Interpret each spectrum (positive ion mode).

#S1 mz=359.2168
[57.0344,379], [57.0707,470] C4H9+, [67.0550,601] C5H7+, [69.0707,517] C5H9+, [79.0549,1493] C6H7+, [81.0706,1120] C6H9+, [83.0498,421] C5H7O+, [84.0815,649] C5H10N+, [85.0291,1880] C4H5O2+, [91.0549,821] C7H7+, [93.0705,1212] C7H9+, [95.0496,388], [95.0861,1390] C7H11+, [96.0814,377], [105.0704,457] C8H9+, [106.0656,848] C7H8N+, [107.0495,428] C7H7O+, [107.0862,810] C8H11+, [109.1015,504] C8H13+, [120.0811,411] C8H10N+, [133.0889,608], [135.1173,1953] C10H15+, [138.1279,1594] C9H16N+, [142.0864,616] C7H12NO2+, [145.1012,420] C11H13+, [153.1278,1394] C10H17O+, [162.1280,6017] C11H16N+ loss of C6H15NO6, [177.0894,836], [180.1386,7463] C11H18NO+ loss of C6H13NO5, [207.0992,438] C7H15N2O5+ loss of C10H16O, [222.1490,1774] C13H20NO2+ loss of C4H11NO4, [240.1601,770] C13H22NO3+ loss of C4H9NO3, [282.1702,10000] C15H24NO4+ loss of C2H7NO2, [300.1818,697] C15H26NO5+ loss of C2H5NO, [341.2098,390], [343.2004,460]
Call: C17H31N2O6+; most likely C17H27NO6 as [M+NH4]+. No structure assigned. RT = 2.8 min

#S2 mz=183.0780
[98.9847,10000] H4O4P+ loss of C6H12, [113.9641,690], [127.0158,2732] C2H8O4P+ loss of C4H8, [155.0470,1042] C4H12O4P+ loss of C2H4
Call: Triethyl phosphate, CCOP(=O)(OCC)OCC; C6H15O4P, [M+H]+. No standard was run. Class: Organic phosphoric acids and derivatives. RT = 2.5 min.
Possible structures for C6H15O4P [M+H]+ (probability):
- 97% Triethyl phosphate, CCOP(=O)(OCC)OCC
- 3% none of these

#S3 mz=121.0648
[53.0393,751] C4H5+ loss of C4H4O, [55.0550,1947] C4H7+ loss of C4H2O, [65.0394,687] C5H5+ loss of C3H4O, [67.0550,1287] C5H7+ loss of C3H2O, [79.0549,6377] C6H7+ loss of C2H2O, [91.0547,3838] C7H7+ loss of CH2O, [93.0704,10000] C7H9+ loss of CO, [95.0496,1366] C6H7O+ loss of C2H2, [103.0546,2585] C8H7+ loss of H2O, [105.0451,540], [105.0704,1931], [121.0650,1525] C8H9O+ (precursor)
Call: The ion is C8H9O+. Class: Benzene and substituted derivatives. RT = 0.2 min

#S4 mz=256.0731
[53.0394,323], [55.0186,314], [55.0551,8003] C4H7+, [56.0503,684] C3H6N+, [57.0707,359], [59.0500,1174] C3H7O+ loss of C9H8ClNO2, [67.0548,401] C5H7+ loss of C7H8ClNO3, [83.0498,4429] C5H7O+ loss of C7H8ClNO2, [101.0602,5615] C5H9O2+ loss of C7H6ClNO, [111.0445,2413] C6H7O2+ loss of C6H8ClNO, [121.0288,1721] C7H5O2+ loss of C5H10ClNO, [125.0156,790] C7H6Cl+ loss of C5H9NO3, [126.0108,3464] C6H5ClN+ loss of C6H10O3, [128.0264,1815] C6H7ClN+ loss of C6H8O3, [129.0550,876] C6H9O3+ loss of C6H6ClN, [137.0155,616] C8H6Cl+ loss of C4H9NO3, [138.0107,2710] C7H5ClN+ loss of C5H10O3, [138.9948,526] C7H4ClO+ loss of C5H11NO2, [142.0779,887], [154.0057,3987] C7H5ClNO+ loss of C5H10O2, [156.0811,494] C11H10N+ loss of CH5ClO3, [157.0886,570], [164.0263,319], [172.0162,444] C7H7ClNO2+ loss of C5H8O, [177.0470,1627] C11H10Cl+ loss of CH5NO3, [179.0431,430], [186.0913,527] C12H12NO+ loss of H3ClO2, [192.0578,2800] C11H11ClN+ loss of CH2O2 + H2O, [210.0684,5986] C11H13ClNO+ loss of CH2O2, [220.0526,365], [238.0631,10000] C12H13ClNO2+ loss of H2O, [256.0735,3159] C12H15ClNO3+ (precursor)
Call: C12H15ClNO3+; most likely C12H14ClNO3 as [M+H]+. No structure assigned. Class: Benzene and substituted derivatives. RT = 2.6 min.
Possible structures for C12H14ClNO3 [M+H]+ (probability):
- 30% 6-(3-chloroanilino)-6-oxohexanoic acid, O=C(O)CCCCC(=O)Nc1cccc(Cl)c1
- 28% 6-(4-chloroanilino)-6-oxohexanoic acid, O=C(O)CCCCC(=O)Nc1ccc(Cl)cc1
- 42% none of these

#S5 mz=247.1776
[64.9023,66], [79.0552,80] C6H7+ loss of C7H17N2NaO, [79.9537,78], [121.0295,80], [124.0873,1329], [134.0901,78], [148.0867,87], [176.9051,81], [202.8846,83], [247.1785,10000] C13H24N2NaO+ (precursor)
Call: Dicyclohexylurea, O=C(NC1CCCCC1)NC1CCCCC1; C13H24N2O, [M+Na]+. No standard was run. Another ion of the same compound would help confirm this. RT = 2.8 min

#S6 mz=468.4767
[57.0706,2927] C4H9+, [62.0609,1868] C2H8NO+, [71.0863,2209] C5H11+, [81.0707,563] C6H9+, [85.1020,992] C6H13+, [134.0036,538], [184.0747,507], [226.2528,1335] C15H32N+, [236.7747,530], [241.2166,1195] C15H29O2+, [244.2634,6431] C15H34NO+, [254.2850,1242] C17H36N+, [269.2478,1262] C17H33O2+ loss of C13H29N, [272.2948,4697] C17H38NO+ loss of C13H24O, [321.2061,600], [468.4788,10000] C30H62NO2+ (precursor)
Call: Tentative composition C30H62NO2+. RT = 4.2 min.
Possible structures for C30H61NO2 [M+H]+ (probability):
- 18% NAE 28:0, CCCCCCCCCCCCCCCCCCCCCCCCCCCC(=O)NCCO
- 82% none of these

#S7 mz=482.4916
[57.0707,1664] C4H9+, [66.0788,602], [69.0705,510] C5H9+, [71.0863,1164] C5H11+, [85.0819,583], [85.1017,595] C6H13+, [128.0050,544], [136.9951,588], [143.1503,537], [194.1576,713], [226.2537,3362] C15H32N+, [244.2636,648] C15H34NO+, [254.2856,991] C17H36N+, [255.2318,898] C16H31O2+, [283.2637,2673] C18H35O2+ loss of C13H29N, [301.7252,630], [482.4930,10000] C31H64NO2+ (precursor)
Call: The ion is C31H64NO2+. RT = 3.9 min

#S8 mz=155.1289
[55.0550,802] C4H7+ loss of C3H8N4, [56.0502,606] C3H6N+ loss of C4H9N3, [58.0660,569] C3H8N+ loss of C4H7N3, [59.0612,598] C2H7N2+ loss of C5H8N2, [67.0550,468] C5H7+ loss of C2H8N4, [68.0502,600] C4H6N+ loss of C3H9N3, [69.0455,590] C3H5N2+ loss of C4H10N2, [70.0659,2400] C4H8N+ loss of C3H7N3, [71.0610,886] C3H7N2+ loss of C4H8N2, [72.0815,3894] C4H10N+ loss of C3H5N3, [72.9378,731], [73.0767,409] C3H9N2+ loss of C4H6N2, [82.0659,350] C5H8N+ loss of C2H7N3, [83.0609,1009] C4H7N2+ loss of C3H8N2, [84.0565,398] C3H6N3+ loss of C4H9N, [84.0814,514] C5H10N+ loss of C2H5N3, [85.0289,488], [85.0767,1102] C4H9N2+ loss of C3H6N2, [87.0923,635] C4H11N2+ loss of C3H4N2, [95.0608,873] C5H7N2+ loss of C2H8N2, [95.0860,494], [96.0811,482] C6H10N+ loss of CH5N3, [97.0767,2959] C5H9N2+ loss of C2H6N2, [98.0718,2257] C4H8N3+ loss of C3H7N, [99.0921,414] C5H11N2+ loss of C2H4N2, [109.0765,1538] C6H9N2+ loss of CH6N2, [109.1014,754], [111.0922,1064] C6H11N2+ loss of CH4N2, [112.0874,3201] C5H10N3+ loss of C2H5N, [113.0826,987] C4H9N4+ loss of C3H6, [113.0897,432], [113.1077,679] C6H13N2+ loss of CH2N2, [113.9640,705], [114.1030,8232] C5H12N3+ loss of C2H3N, [138.1027,3057] C7H12N3+ loss of NH3, [155.1292,10000] C7H15N4+ (precursor)
Call: The ion is C7H15N4+. RT = 5.2 min

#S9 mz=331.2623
[55.0550,869] C4H7+, [57.0708,770] C4H9+, [67.0550,2905] C5H7+, [69.0706,1080] C5H9+, [71.0864,390] C5H11+, [79.0549,1714] C6H7+, [81.0706,4160] C6H9+, [83.0863,513] C6H11+, [85.1020,364] C6H13+, [91.0548,2299] C7H7+, [93.0704,2308] C7H9+, [95.0861,2854] C7H11+, [97.1015,320] C7H13+, [105.0704,2057] C8H9+, [107.0861,1598] C8H11+, [109.1016,1451] C8H13+, [117.0703,508] C9H9+, [119.0860,2452] C9H11+, [121.1016,1735] C9H13+, [123.1172,606] C9H15+, [131.0858,1000] C10H11+, [133.1014,1854] C10H13+ loss of C12H22O2, [135.1174,1112] C10H15+ loss of C12H20O2, [145.1014,799] C11H13+ loss of C11H22O2, [147.1170,1169] C11H15+ loss of C11H20O2, [149.1329,581] C11H17+ loss of C11H18O2, [159.1168,530] C12H15+ loss of C10H20O2, [161.1329,1226] C12H17+ loss of C10H18O2, [175.1488,903] C13H19+ loss of C9H16O2, [187.1489,362] C14H19+ loss of C8H16O2, [189.1644,435] C14H21+ loss of C8H14O2, [203.1798,681] C15H23+ loss of C7H12O2, [221.1540,350] C14H21O2+ loss of C8H14, [227.9354,331], [285.2207,361], [331.2633,10000] C22H35O2+ (precursor)
Call: The ion is C22H35O2+. RT = 3.3 min

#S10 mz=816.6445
[60.0816,680] C3H10N+, [71.0736,374], [86.0970,3115] C5H12N+, [98.9847,347], [125.0001,2246] C2H6O4P+, [184.0736,10000] C5H15NO4P+, [185.0772,1031], [186.0782,421]
Call: Lipid: PC 38:1 (C46H90NO8P, [M+H]+). Sum composition; the individual chains are not resolved. RT = 3.9 min

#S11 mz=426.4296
[55.0551,189] C4H7+, [57.0707,1759] C4H9+, [58.0661,248] C3H8N+, [62.0608,296] C2H8NO+, [67.0550,388] C5H7+, [69.0706,345] C5H9+, [71.0862,985] C5H11+, [81.0706,363] C6H9+, [83.0861,228] C6H11+, [85.0291,471] C4H5O2+, [85.1020,553] C6H13+, [86.0971,177] C5H12N+, [95.0861,430] C7H11+, [109.1016,229] C8H13+, [113.0003,290], [169.0265,453], [184.0741,460], [199.1698,730] C12H23O2+, [226.2533,4016] C15H32N+, [227.1777,174], [227.2008,4226] C14H27O2+ loss of C13H29N, [244.2638,1337] C15H34NO+ loss of C12H22O, [254.2840,714], [272.2943,250], [314.2777,178], [426.4311,10000] C27H56NO2+ (precursor)
Call: The ion is C27H56NO2+. Class: Fatty Acyls. RT = 3.4 min

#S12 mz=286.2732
[57.0707,2515] C4H9+, [62.0608,10000] C2H8NO+, [71.0863,1726] C5H11+, [72.0451,896], [81.0706,333] C6H9+, [85.1018,1028] C6H13+, [95.0861,531] C7H11+ loss of C10H25NO2, [244.2634,1460], [268.2636,810] C17H34NO+ loss of H2O, [269.2478,1285], [286.2742,5073] C17H36NO2+ (precursor)
Call: Neutral formula C17H35NO2 ([M+H]+); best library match Pentadecanoyl Ethanolamide, SMILES CCCCCCCCCCCCCCC(=O)NCCO. Lipid shorthand: NAE 15:0. The spectrum does not place double bonds or branches. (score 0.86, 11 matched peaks). RT = 3.1 min

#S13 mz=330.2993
[57.0707,2289] C4H9+, [62.0609,792] C2H8NO+, [70.0659,353] C4H8N+, [71.0863,1270] C5H11+, [85.1018,595] C6H13+, [88.0763,1661] C4H10NO+, [102.0555,4751] C4H8NO2+, [103.0395,417] C4H7O3+, [106.0868,1279] C4H12NO2+, [120.0659,1899] C4H10NO3+, [129.0186,659], [130.0221,226], [139.0028,153], [157.0133,192], [254.2843,743] C17H36N+ loss of C2H4O3, [269.2472,543], [272.2949,1365] C17H38NO+ loss of C2H2O2, [312.2894,853], [330.3003,10000] C19H40NO3+ (precursor)
Call: The ion is C19H40NO3+. Class: Fatty Acyls. RT = 3.2 min

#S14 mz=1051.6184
[81.0705,630] C6H9+, [83.0861,394], [85.1018,768] C6H13+, [88.0399,4441] C3H6NO2+, [95.0861,925] C7H11+, [97.1017,429] C7H13+, [98.9847,2434] H4O4P+, [106.0503,3411] C3H8NO3+, [109.1016,408] C8H13+, [155.0105,1849] C3H8O5P+, [173.0212,573] C3H10O6P+, [341.3050,10000] C21H41O3+, [354.3001,1013] C21H40NO3+, [421.2714,3003], [508.3039,2830], [526.3146,2299]
Call: The ion is C48H97N2O18P2+. Class: Glycerophospholipids. RT = 3.1 min

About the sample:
Sample origin: Mus musculus
Instrument: Q Exactive Plus
Extract: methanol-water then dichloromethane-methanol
Health: healthy
Method: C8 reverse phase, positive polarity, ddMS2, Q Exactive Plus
Treatment: uninfected control
Material: lung tissue
Project: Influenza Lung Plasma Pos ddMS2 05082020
